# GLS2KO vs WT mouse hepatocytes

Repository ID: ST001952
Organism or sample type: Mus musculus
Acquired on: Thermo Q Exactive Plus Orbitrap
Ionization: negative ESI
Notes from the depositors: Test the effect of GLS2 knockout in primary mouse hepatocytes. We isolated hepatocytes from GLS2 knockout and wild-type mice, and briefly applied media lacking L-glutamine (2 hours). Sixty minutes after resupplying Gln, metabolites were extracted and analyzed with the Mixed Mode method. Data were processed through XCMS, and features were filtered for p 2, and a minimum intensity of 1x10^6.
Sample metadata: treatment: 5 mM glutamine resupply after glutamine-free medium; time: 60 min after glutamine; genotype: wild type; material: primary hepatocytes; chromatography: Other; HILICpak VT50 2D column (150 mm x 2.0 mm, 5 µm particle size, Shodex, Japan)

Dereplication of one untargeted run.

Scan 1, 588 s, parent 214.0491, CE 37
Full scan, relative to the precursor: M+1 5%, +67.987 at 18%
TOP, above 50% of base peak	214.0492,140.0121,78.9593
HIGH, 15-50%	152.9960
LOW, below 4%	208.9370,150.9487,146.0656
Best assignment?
The ion is C5H13NO6P-. Likely class: Glycerophospholipids. (p = 1.00).
Fragment ions: 214.0492 precursor; 152.9960 C3H6O5P- (loss of C2H7NO); 140.0121 C2H7NO4P- (loss of C3H6O2); 78.9593 O3P- (loss of C5H13NO3)

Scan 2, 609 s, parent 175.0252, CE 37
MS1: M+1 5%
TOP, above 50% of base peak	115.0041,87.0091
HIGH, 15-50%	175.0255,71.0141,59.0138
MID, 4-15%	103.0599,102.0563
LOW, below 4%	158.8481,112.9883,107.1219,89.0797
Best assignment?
The ion is C6H7O6-. (p = 1.00).
Fragment ions: 175.0255 precursor; 115.0041 C4H3O4- (loss of C2H4O2); 87.0091 C3H3O3- (loss of C3H4O3); 71.0141 C3H3O2- (loss of C3H4O4); 59.0138 C2H3O2- (loss of C4H4O4)

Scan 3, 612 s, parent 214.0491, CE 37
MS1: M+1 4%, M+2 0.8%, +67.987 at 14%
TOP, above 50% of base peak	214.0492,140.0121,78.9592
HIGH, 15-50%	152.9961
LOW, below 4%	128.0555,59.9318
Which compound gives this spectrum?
The ion is C5H13NO6P-. (p = 1.00).
Fragment ions: 214.0492 precursor; 152.9961 C3H6O5P- (loss of C2H7NO); 140.0121 C2H7NO4P- (loss of C3H6O2); 78.9592 O3P- (loss of C5H13NO3)

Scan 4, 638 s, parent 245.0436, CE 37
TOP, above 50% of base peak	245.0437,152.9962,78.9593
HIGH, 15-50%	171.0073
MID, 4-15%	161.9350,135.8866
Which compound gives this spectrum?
The ion is C6H14O8P-. (p = 1.00).
Fragment ions: 245.0437 precursor; 171.0073 C3H8O6P- (loss of C3H6O2); 152.9962 C3H6O5P- (loss of C3H8O3); 78.9593 O3P- (loss of C6H14O5)

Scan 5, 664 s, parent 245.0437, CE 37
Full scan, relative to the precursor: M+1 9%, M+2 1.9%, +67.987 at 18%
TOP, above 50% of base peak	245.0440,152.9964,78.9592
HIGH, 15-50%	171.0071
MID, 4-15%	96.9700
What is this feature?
The ion is C6H14O8P-. (p = 1.00).
Fragment ions: 245.0440 precursor; 171.0071 C3H8O6P- (loss of C3H6O2); 152.9964 C3H6O5P- (loss of C3H8O3); 96.9700 H2O4P- (loss of C6H12O4); 78.9592 O3P- (loss of C6H14O5)

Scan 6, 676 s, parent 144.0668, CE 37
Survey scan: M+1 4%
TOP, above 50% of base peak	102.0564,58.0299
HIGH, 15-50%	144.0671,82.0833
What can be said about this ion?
Likely formula C6H11NO3 ([M-H]-, ion C6H10NO3-). Likely class: Carboxylic acids and derivatives. (p = 0.98).
Candidates for C6H11NO3 [M-H]-, with the chance of each: 4-acetamidobutanoate, CC(=O)NCCCC(=O)O (0.08); 2-acetamidobutanoic acid, CCC(NC(C)=O)C(=O)O (0.07); N-acetyl-2-methylalanine, CC(=O)NC(C)(C)C(=O)O (0.06); none of these (0.79)
Fragment ions: 144.0671 precursor; 102.0564 C4H8NO2- (loss of C2H2O); 58.0299 C2H4NO- (loss of C4H6O2)

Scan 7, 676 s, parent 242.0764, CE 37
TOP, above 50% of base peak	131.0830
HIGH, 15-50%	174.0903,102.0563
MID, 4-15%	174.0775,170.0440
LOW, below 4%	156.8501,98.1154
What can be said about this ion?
Likely formula C6H13N3O3 ([M-H+HCOONa]-, ion C7H13N3NaO5-). This ion alone may not settle the call. (p = 0.90).
Fragment ions: 174.0775 C7H12NO4- (loss of HN2NaO); 170.0440 C5H9NNaO4- (loss of C2H4N2O); 131.0830 C5H11N2O2- (loss of C2H2NNaO3); 102.0563 C4H8NO2- (loss of C3H5N2NaO3)

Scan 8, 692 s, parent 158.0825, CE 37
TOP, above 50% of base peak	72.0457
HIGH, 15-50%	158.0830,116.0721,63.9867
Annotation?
Likely formula C7H13NO3 ([M-H]-, ion C7H12NO3-). (p = 0.99).
Fragment ions: 158.0830 precursor; 116.0721 C5H10NO2- (loss of C2H2O); 72.0457 C3H6NO- (loss of C4H6O2)

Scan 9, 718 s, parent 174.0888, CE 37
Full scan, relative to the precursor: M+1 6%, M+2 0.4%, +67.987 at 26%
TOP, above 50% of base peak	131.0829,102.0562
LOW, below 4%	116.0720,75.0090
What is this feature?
Likely formula C6H13N3O3 ([M-H]-, ion C6H12N3O3-). (p = 0.98).
Candidates for C6H13N3O3 [M-H]-, with the chance of each: Citrulline, NC(=O)NCCCC(N)C(=O)O (0.22); none of these (0.78)
Fragment ions: 131.0829 C5H11N2O2- (loss of HNCO); 102.0562 C4H8NO2- (loss of C2H4N2O)

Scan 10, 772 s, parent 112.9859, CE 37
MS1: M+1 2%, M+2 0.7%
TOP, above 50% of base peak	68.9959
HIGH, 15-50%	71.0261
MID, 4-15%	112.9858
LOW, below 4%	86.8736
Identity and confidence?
Likely formula C2HF3O2 ([M-H]-, ion C2F3O2-). (p = 0.98).
Candidates for C2HF3O2 [M-H]-, with the chance of each: Trifluoroacetic acid, O=C(O)C(F)(F)F (0.29); 2,2-difluoro-2-hydroxyacetyl fluoride, O=C(F)C(O)(F)F (0.05); none of these (0.66)
Fragment ions: 112.9858 precursor; 68.9959 CF3- (loss of CO2)

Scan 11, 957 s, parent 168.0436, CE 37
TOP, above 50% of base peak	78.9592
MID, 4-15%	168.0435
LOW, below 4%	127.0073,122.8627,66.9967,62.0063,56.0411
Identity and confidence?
Likely formula C4H12NO4P ([M-H]-, ion C4H11NO4P-). Likely class: Organic phosphoric acids and derivatives. (p = 0.98).
Candidates for C4H12NO4P [M-H]-, with the chance of each: Demanyl phosphate, CN(C)CCOP(=O)(O)O (0.44); (2-amino-2-methylpropyl) dihydrogen phosphate, CC(C)(N)COP(=O)(O)O (0.04); none of these (0.52)
Fragment ions: 168.0435 precursor; 78.9592 O3P- (loss of C4H11NO)

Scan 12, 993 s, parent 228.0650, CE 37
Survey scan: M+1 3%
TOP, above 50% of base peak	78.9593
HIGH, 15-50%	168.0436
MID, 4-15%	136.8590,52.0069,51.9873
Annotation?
The ion is C6H15NO6P-. (p = 0.97).
Fragment ions: 168.0436 C4H11NO4P- (loss of C2H4O2); 78.9593 O3P- (loss of C6H15NO3)

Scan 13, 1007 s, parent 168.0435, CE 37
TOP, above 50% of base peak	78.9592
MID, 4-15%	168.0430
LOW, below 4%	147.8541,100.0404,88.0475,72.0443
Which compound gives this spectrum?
Likely formula C4H12NO4P ([M-H]-, ion C4H11NO4P-). (p = 0.98).
Candidates for C4H12NO4P [M-H]-, with the chance of each: Demanyl phosphate, CN(C)CCOP(=O)(O)O (0.34); 3-aminobutan-2-yl dihydrogen phosphate, CC(N)C(C)OP(=O)(O)O (0.06); 2-aminoethyl ethyl hydrogen phosphate, CCOP(=O)(O)OCCN (in silico) (0.03); none of these (0.57)
Fragment ions: 168.0430 precursor; 78.9592 O3P- (loss of C4H11NO)

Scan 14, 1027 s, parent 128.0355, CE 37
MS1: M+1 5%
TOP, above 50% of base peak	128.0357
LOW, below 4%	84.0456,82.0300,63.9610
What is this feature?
The ion is C5H6NO3-. Likely class: Carboxylic acids and derivatives. (p = 1.00).
Fragment ions: 128.0357 precursor; 84.0456 C4H6NO- (loss of CO2); 82.0300 C4H4NO- (loss of CH2O2)

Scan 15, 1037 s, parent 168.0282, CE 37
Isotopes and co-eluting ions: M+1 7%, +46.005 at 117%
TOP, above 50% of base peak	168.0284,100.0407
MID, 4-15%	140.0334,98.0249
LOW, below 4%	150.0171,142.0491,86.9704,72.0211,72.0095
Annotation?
Likely formula C5H9NO4 ([M+Na-2H]-, ion C5H7NNaO4-). This ion alone may not settle the call. (p = 0.91).
Fragment ions: 168.0284 precursor; 140.0334 C4H7NNaO3- (loss of CO); 100.0407 C4H6NO2- (loss of CHNaO2); 98.0249 C4H4NO2- (loss of CH3NaO2)

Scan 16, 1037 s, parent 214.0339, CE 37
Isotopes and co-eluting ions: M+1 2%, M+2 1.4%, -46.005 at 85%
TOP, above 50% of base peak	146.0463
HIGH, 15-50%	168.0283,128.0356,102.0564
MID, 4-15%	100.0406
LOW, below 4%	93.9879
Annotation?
The ion is C6H9NNaO6-. This ion alone may not settle the call. (p = 0.93).
Fragment ions: 168.0283 C5H7NNaO4- (loss of CH2O2); 146.0463 C5H8NO4- (loss of CHNaO2); 128.0356 C5H6NO3- (loss of CH3NaO3); 102.0564 C4H8NO2- (loss of C2HNaO4); 100.0406 C4H6NO2- (loss of C2H3NaO4)

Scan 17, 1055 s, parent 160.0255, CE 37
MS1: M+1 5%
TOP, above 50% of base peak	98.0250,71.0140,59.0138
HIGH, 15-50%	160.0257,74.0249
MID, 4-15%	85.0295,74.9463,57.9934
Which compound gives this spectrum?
Likely formula C5H7NO5 ([M-H]-, ion C5H6NO5-). (p = 0.97).
Candidates for C5H7NO5 [M-H]-, with the chance of each: 2-nitrosopentanedioic acid, O=NC(CCC(=O)O)C(=O)O (0.21); none of these (0.79)
Fragment ions: 160.0257 precursor; 98.0250 C4H4NO2- (loss of CH2O3); 85.0295 C4H5O2- (loss of CHNO3); 74.0249 C2H4NO2- (loss of C3H2O3); 71.0140 C3H3O2- (loss of C2H3NO3); 59.0138 C2H3O2- (loss of C3H3NO3); 57.9934 CNO2- (loss of C4H6O3)

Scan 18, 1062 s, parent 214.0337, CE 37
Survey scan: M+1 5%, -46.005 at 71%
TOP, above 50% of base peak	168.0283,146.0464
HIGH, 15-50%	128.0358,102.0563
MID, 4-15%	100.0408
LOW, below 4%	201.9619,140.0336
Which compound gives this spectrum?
The ion is C6H9NNaO6-. This ion alone may not settle the call. (p = 0.97).
Fragment ions: 168.0283 C5H7NNaO4- (loss of CH2O2); 146.0464 C5H8NO4- (loss of CHNaO2); 128.0358 C5H6NO3- (loss of CH3NaO3); 102.0563 C4H8NO2- (loss of C2HNaO4); 100.0408 C4H6NO2- (loss of C2H3NaO4)

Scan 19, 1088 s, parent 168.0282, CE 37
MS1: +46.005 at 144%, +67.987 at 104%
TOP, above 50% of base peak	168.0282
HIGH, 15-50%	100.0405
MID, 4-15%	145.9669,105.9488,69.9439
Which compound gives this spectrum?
The ion is C5H7NNaO4-. This ion alone may not settle the call. (p = 0.95).
Fragment ions: 168.0282 precursor; 100.0405 C4H6NO2- (loss of CHNaO2)

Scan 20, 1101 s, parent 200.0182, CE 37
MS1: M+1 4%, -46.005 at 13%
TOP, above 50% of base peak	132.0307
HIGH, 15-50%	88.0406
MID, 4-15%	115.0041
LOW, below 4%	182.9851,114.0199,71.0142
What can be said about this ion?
The ion is C5H7NNaO6-. This ion alone may not settle the call. (p = 0.93).
Fragment ions: 132.0307 C4H6NO4- (loss of CHNaO2); 115.0041 C4H3O4- (loss of CH4NNaO2); 88.0406 C3H6NO2- (loss of C2HNaO4)

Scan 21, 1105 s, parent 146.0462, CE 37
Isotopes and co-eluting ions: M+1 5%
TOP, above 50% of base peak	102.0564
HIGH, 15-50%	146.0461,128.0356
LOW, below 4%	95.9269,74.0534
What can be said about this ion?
Likely formula C5H9NO4 ([M-H]-, ion C5H8NO4-). (p = 0.98).
Candidates for C5H9NO4 [M-H]-, with the chance of each: glutamic acid, NC(CCC(=O)O)C(=O)O (0.16); threo-beta-Methylaspartic acid, CC(C(=O)O)C(N)C(=O)O (0.05); none of these (0.79)
Fragment ions: 146.0461 precursor; 128.0356 C5H6NO3- (loss of H2O); 102.0564 C4H8NO2- (loss of CO2)

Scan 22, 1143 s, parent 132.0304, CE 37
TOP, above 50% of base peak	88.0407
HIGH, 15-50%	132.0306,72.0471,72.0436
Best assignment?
Likely formula C4H7NO4 ([M-H]-, ion C4H6NO4-). (p = 0.98).
Candidates for C4H7NO4 [M-H]-, with the chance of each: Aspartic acid, NC(CC(=O)O)C(=O)O (0.36); Iminodiacetic acid, O=C(O)CNCC(=O)O (0.09); none of these (0.55)
Fragment ions: 132.0306 precursor; 88.0407 C3H6NO2- (loss of CO2)

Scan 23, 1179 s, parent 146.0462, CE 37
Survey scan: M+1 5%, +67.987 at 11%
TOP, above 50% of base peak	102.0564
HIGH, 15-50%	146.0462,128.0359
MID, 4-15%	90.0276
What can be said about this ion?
Likely formula C5H9NO4 ([M-H]-, ion C5H8NO4-). (p = 0.98).
Candidates for C5H9NO4 [M-H]-, with the chance of each: glutamic acid, NC(CCC(=O)O)C(=O)O (0.20); threo-beta-Methylaspartic acid, CC(C(=O)O)C(N)C(=O)O (0.06); 3-Aminopentanedioic acid, NC(CC(=O)O)CC(=O)O (0.04); none of these (0.70)
Fragment ions: 146.0462 precursor; 128.0359 C5H6NO3- (loss of H2O); 102.0564 C4H8NO2- (loss of CO2)

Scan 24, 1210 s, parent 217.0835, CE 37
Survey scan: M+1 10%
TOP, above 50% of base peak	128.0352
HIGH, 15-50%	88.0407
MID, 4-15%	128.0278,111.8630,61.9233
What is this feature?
The ion is C8H13N2O5-. (p = 0.92).
Fragment ions: 128.0352 C5H6NO3- (loss of C3H7NO2); 88.0407 C3H6NO2- (loss of C5H7NO3)

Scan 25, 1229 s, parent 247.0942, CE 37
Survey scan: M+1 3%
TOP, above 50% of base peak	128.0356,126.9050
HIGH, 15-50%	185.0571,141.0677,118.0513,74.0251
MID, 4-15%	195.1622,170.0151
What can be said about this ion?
The ion is C9H15N2O6-. Likely class: Carboxylic acids and derivatives. (p = 1.00).
Fragment ions: 185.0571 C7H9N2O4- (loss of C2H6O2); 141.0677 C6H9N2O2- (loss of C3H6O4); 128.0356 C5H6NO3- (loss of C4H9NO3); 118.0513 C4H8NO3- (loss of C5H7NO3); 74.0251 C2H4NO2- (loss of C7H11NO4)

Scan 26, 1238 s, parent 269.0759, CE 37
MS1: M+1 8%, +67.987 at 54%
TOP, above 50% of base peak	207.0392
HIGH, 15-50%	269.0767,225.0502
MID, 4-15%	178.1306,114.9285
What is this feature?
Likely formula C9H16N2O6 ([M+Na-2H]-, ion C9H14N2NaO6-). Likely class: Carboxylic acids and derivatives. This ion alone may not settle the call. (p = 0.92).
Fragment ions: 269.0767 precursor; 225.0502 C7H10N2NaO5- (loss of C2H4O); 207.0392 C7H8N2NaO4- (loss of C2H6O2)

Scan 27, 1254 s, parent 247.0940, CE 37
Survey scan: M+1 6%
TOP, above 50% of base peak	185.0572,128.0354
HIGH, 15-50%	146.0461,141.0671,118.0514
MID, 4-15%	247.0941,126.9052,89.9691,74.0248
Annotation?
The ion is C9H15N2O6-. Likely class: Carboxylic acids and derivatives. (p = 1.00).
Fragment ions: 247.0941 precursor; 185.0572 C7H9N2O4- (loss of C2H6O2); 146.0461 C5H8NO4- (loss of C4H7NO2); 141.0671 C6H9N2O2- (loss of C3H6O4); 128.0354 C5H6NO3- (loss of C4H9NO3); 118.0514 C4H8NO3- (loss of C5H7NO3); 74.0248 C2H4NO2- (loss of C7H11NO4)

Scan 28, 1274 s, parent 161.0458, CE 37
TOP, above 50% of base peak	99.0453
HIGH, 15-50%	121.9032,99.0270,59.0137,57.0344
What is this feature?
Likely formula C6H10O5 ([M-H]-, ion C6H9O5-). (p = 0.90).
Candidates for C6H10O5 [M-H]-, with the chance of each: Meglutol, CC(O)(CC(=O)O)CC(=O)O (0.36); 3-hydroxy-2-methylpentanedioic acid, CC(C(=O)O)C(O)CC(=O)O (0.08); none of these (0.56)
Fragment ions: 99.0453 C5H7O2- (loss of CH2O3); 59.0137 C2H3O2- (loss of C4H6O3); 57.0344 C3H5O- (loss of C3H4O4)

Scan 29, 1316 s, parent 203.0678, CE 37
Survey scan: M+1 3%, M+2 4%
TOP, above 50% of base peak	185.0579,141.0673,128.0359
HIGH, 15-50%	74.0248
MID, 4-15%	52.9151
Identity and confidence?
The ion is C7H11N2O5-. Likely class: Carboxylic acids and derivatives. (p = 0.92).
Fragment ions: 185.0579 C7H9N2O4- (loss of H2O); 141.0673 C6H9N2O2- (loss of CH2O3); 128.0359 C5H6NO3- (loss of C2H5NO2); 74.0248 C2H4NO2- (loss of C5H7NO3)
